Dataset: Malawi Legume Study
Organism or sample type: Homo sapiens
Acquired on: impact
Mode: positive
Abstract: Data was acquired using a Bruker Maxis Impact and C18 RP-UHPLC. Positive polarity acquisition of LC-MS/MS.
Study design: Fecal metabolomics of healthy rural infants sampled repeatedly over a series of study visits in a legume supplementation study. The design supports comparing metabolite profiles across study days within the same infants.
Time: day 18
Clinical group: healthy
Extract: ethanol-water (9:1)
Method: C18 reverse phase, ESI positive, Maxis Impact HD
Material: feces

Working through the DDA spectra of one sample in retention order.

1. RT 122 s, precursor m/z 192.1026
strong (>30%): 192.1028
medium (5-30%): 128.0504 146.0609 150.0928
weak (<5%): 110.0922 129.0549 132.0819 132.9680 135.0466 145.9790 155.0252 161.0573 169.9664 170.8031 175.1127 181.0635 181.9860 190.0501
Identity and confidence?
Composition C11H14NO2+; not identified further. Confidence 0.93.
Peak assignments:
128.0504 C9H6N+
132.0819 C9H10N+
146.0609 C9H8NO+
150.0928 C9H12NO+
192.1028 C11H14NO2+ precursor

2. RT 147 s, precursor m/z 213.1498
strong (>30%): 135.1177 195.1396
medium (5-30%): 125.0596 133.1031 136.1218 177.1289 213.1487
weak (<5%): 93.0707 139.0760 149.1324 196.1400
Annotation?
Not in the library, but it fragments like gamma-Decalactone (CCCCCCC1CCC(=O)O1) offset by +42.0106 = +C2H2O. So [M+H]+ of C12H20O3. The link is tentative.
Peak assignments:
93.0707 C7H9+
135.1177 C10H15+
139.0760 C8H11O2+
177.1289 C12H17O+
195.1396 C12H19O2+
213.1487 C12H21O3+ precursor

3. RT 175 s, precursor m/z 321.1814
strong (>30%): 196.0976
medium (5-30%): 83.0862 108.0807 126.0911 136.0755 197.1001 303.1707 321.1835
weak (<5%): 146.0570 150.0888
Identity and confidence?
Ion formula probably C17H25N2O4+. Confidence 0.81.
Peak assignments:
83.0862 C6H11+
108.0807 C7H10N+
126.0911 C7H12NO+
136.0755 C8H10NO+
196.0976 C10H14NO3+
303.1707 C17H23N2O3+
321.1835 C17H25N2O4+ precursor

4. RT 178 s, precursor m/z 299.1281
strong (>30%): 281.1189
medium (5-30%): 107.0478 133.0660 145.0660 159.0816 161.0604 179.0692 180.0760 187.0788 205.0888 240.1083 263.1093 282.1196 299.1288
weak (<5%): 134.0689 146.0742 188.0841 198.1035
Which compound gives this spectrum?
[M+H]+ of C18H18O4. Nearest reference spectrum Enterolactone, O=C1OCC(Cc2cccc(O)c2)C1Cc1cccc(O)c1; the fit is partial, so an isomer is as likely. Class: Lignans, neolignans and related compounds > Furanoid lignans.
Peak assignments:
133.0660 C9H9O+
145.0660 C10H9O+
159.0816 C11H11O+
161.0604 C10H9O2+
263.1093 C18H15O2+
281.1189 C18H17O3+
299.1288 C18H19O4+ precursor

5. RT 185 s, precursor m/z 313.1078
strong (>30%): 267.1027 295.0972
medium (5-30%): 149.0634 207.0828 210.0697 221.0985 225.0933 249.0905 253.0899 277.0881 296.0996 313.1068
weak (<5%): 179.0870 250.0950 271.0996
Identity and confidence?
Likely formula C18H16O5 ([M+H]+, ion C18H17O5+). Confidence 0.86.
Peak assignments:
179.0870 C14H11+
207.0828 C15H11O+
221.0985 C16H13O+
225.0933 C15H13O2+
249.0905 C17H13O2+
267.1027 C17H15O3+
277.0881 C18H13O3+
295.0972 C18H15O4+
313.1068 C18H17O5+ precursor

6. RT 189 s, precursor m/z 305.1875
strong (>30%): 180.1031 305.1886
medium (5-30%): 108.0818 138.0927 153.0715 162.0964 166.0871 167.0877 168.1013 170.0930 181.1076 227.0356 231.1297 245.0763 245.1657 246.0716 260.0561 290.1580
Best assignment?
Composition C17H25N2O3+; not identified further. Confidence 0.98.
Peak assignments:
108.0818 C7H10N+
138.0927 C8H12NO+
153.0715 C12H9+
166.0871 C9H12NO2+
180.1031 C10H14NO2+
245.1657 C15H21N2O+
305.1886 C17H25N2O3+ precursor

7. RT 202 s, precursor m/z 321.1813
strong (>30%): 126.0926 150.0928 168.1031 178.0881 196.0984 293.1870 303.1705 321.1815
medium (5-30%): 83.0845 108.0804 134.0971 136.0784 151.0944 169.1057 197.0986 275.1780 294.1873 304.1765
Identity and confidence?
Composition C17H25N2O4+; not identified further. Confidence 1.00.
Peak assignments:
108.0804 C7H10N+
126.0926 C7H12NO+
134.0971 C9H12N+
150.0928 C9H12NO+
168.1031 C9H14NO2+
178.0881 C10H12NO2+
196.0984 C10H14NO3+
197.0986 C14H13O+
275.1780 C16H23N2O2+
293.1870 C16H25N2O3+
303.1705 C17H23N2O3+
321.1815 C17H25N2O4+ precursor

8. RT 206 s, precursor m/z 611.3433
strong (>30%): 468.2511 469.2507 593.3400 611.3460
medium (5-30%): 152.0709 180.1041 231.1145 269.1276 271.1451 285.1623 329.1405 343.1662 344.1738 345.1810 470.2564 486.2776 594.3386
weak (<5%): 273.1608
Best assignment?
Likely formula C33H46N4O7 ([M+H]+, ion C33H47N4O7+). Class: Tetrapyrroles and derivatives. Confidence 0.92.
Peak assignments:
152.0709 C8H10NO2+
180.1041 C10H14NO2+
231.1145 C13H15N2O2+
271.1451 C16H19N2O2+
273.1608 C16H21N2O2+
285.1623 C17H21N2O2+
343.1662 C19H23N2O4+
344.1738 C16H26NO7+
468.2511 C26H34N3O5+
486.2776 C30H36N3O3+
593.3400 C33H45N4O6+
611.3460 C33H47N4O7+ precursor

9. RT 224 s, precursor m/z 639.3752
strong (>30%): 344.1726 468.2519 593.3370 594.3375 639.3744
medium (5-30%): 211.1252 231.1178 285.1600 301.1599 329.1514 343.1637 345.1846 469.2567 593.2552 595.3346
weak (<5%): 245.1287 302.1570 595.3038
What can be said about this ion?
Likely formula C35H50N4O7 ([M+H]+, ion C35H51N4O7+). Class: Tetrapyrroles and derivatives. Confidence 0.90.
Peak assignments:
211.1252 C14H15N2+
231.1178 C18H15+
245.1287 C14H17N2O2+
285.1600 C17H21N2O2+
301.1599 C22H21O+
302.1570 C21H20NO+
329.1514 C18H21N2O4+
343.1637 C14H23N4O6+
344.1726 C16H26NO7+
468.2519 C26H34N3O5+
593.3370 C33H45N4O6+
639.3744 C35H51N4O7+ precursor

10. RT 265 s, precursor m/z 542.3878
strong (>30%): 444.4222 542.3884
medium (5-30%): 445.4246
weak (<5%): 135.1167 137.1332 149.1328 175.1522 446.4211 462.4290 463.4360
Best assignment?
Likely formula C30H55NO5S ([M+H]+, ion C30H56NO5S+). Class: Steroids and steroid derivatives. Confidence 0.90.
Peak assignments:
137.1332 C10H17+
149.1328 C11H17+
444.4222 C30H54NO+
542.3884 C30H56NO5S+ precursor

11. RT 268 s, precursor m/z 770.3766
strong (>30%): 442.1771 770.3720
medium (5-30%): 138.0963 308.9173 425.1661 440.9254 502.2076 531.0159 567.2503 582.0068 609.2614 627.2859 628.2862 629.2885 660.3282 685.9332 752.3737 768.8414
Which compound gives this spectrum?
Not annotated.

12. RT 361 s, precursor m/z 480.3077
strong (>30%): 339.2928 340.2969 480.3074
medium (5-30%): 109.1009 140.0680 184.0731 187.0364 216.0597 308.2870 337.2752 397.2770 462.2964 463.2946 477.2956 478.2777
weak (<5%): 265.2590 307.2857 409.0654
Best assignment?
Composition C23H47NO7P+; not identified further. Class: Glycerophospholipids. Confidence 1.00.
Peak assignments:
109.1009 C8H13+
184.0731 C5H15NO4P+
187.0364 C4H12O6P+
337.2752 C21H37O3+
339.2928 C21H39O3+
480.3074 C23H47NO7P+ precursor

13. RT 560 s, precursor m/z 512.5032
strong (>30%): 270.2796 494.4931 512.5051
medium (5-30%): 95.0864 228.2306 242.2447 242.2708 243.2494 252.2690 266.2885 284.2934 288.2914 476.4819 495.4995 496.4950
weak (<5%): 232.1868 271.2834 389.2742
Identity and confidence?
Likely formula C32H65NO3 ([M+H]+, ion C32H66NO3+). Class: Sphingolipids. Confidence 0.95.
Peak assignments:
95.0864 C7H11+
252.2690 C17H34N+
270.2796 C17H36NO+
288.2914 C17H38NO2+
476.4819 C32H62NO+
494.4931 C32H64NO2+
512.5051 C32H66NO3+ precursor

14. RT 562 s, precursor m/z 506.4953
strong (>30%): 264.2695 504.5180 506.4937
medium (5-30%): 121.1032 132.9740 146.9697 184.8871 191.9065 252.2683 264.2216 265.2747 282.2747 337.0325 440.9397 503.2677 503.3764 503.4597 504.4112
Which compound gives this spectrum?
Composition C33H64NO2+; not identified further. Class: Sphingolipids. Confidence 0.95.
Peak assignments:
252.2683 C17H34N+
264.2695 C18H34N+
506.4937 C33H64NO2+ precursor
